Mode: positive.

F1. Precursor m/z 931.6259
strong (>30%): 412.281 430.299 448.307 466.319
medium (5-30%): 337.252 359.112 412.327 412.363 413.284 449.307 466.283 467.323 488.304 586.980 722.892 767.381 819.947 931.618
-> The ion is C52H87N2O12+. Estimated probability 0.97. It comes off at 5.0 min.
Annotated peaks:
- 931.618 C52H87N2O12+ (precursor)
- 466.319 C26H44NO6+
- 449.307 C30H41O3+
- 448.307 C26H42NO5+
- 430.299 C29H38N2O+•
- 412.281 C23H40O6+•
- 359.112 C19H19O7+
- 337.252 C24H33O+

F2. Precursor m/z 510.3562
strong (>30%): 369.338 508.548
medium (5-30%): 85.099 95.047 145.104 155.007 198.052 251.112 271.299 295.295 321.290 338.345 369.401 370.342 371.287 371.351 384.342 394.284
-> Lipid: LPE 20:0 (C25H52NO7P, [M+H]+). It comes off at 8.2 min.
Annotated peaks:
- 371.351 C23H47O3+
- 369.338 C23H45O3+
- 271.299 C18H39O+

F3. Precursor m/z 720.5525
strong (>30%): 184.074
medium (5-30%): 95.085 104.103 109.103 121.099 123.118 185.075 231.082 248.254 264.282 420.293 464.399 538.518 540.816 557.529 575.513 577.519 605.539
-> Fragments are those of a phosphatidylcholine. Mass fits PC 31:0, C39H78NO8P, as [M+H]+. It comes off at 11.4 min.
Annotated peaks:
- 577.519 C37H69O4+
- 557.529 C38H69O2+
- 538.518 C34H68NO3+
- 123.118 C9H15+
- 95.085 C7H11+

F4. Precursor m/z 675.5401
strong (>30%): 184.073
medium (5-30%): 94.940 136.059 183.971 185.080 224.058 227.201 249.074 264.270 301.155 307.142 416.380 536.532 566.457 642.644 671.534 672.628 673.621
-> Level 3: SM 32:1;O2 | C37H75N2O6P | [M+H]+. It comes off at 10.2 min.
Annotated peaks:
- 566.457 C30H65NO6P+
- 307.142 C12H24N2O5P+
- 264.270 C18H34N+
- 227.201 C14H27O2+

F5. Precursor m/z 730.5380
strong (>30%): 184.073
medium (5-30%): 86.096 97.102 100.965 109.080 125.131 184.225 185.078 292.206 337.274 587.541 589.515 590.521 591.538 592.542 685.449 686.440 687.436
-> The ion is C40H77NO8P+. Likely class: Glycerophospholipids. Estimated probability 0.98. It comes off at 12.4 min.
Annotated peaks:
- 591.538 C38H71O4+
- 587.541 C39H71O3+
- 337.274 C21H37O3+
- 292.206 C21H26N+
- 97.102 C7H13+
- 86.096 C5H12N+

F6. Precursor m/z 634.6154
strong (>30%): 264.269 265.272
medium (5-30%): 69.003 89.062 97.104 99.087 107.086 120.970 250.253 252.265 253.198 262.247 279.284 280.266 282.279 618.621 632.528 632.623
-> ceramide; Cer 18:1;O2/23:1; C41H79NO3; [M+H]+. It comes off at 11.1 min.
Annotated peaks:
- 282.279 C18H36NO+
- 264.269 C18H34N+
- 250.253 C17H32N+
- 107.086 C8H11+

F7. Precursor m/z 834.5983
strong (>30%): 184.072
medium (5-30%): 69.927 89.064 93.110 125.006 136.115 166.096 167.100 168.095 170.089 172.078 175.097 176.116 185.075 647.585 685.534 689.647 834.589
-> [M+H]+ of PC 40:6, C48H84NO8P (rule-based lipid annotation). Sum composition; the individual chains are not resolved. It comes off at 11.8 min.
Annotated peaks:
- 689.647 C45H85O4+
- 685.534 C43H74O4P+
- 175.097 C8H15O4+

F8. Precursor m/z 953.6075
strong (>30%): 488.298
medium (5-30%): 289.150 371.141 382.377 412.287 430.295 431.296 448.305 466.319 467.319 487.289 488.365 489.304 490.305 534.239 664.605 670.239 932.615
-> The ion is C52H86N2NaO12+. Likely class: Steroids and steroid derivatives. Estimated probability 1.00. It comes off at 5.0 min.
Annotated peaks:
- 664.605 C45H78NO2+
- 467.319 C33H41NO+•
- 466.319 C26H44NO6+
- 431.296 C30H39O2+
- 412.287 C26H38NO3+

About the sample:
Organism listed for the study: Homo sapiens
Instrument: maXis
Material: fermented food
Food sample: FF13
Title: CF Sputum vs. Food
Keywords: sputum
MassIVE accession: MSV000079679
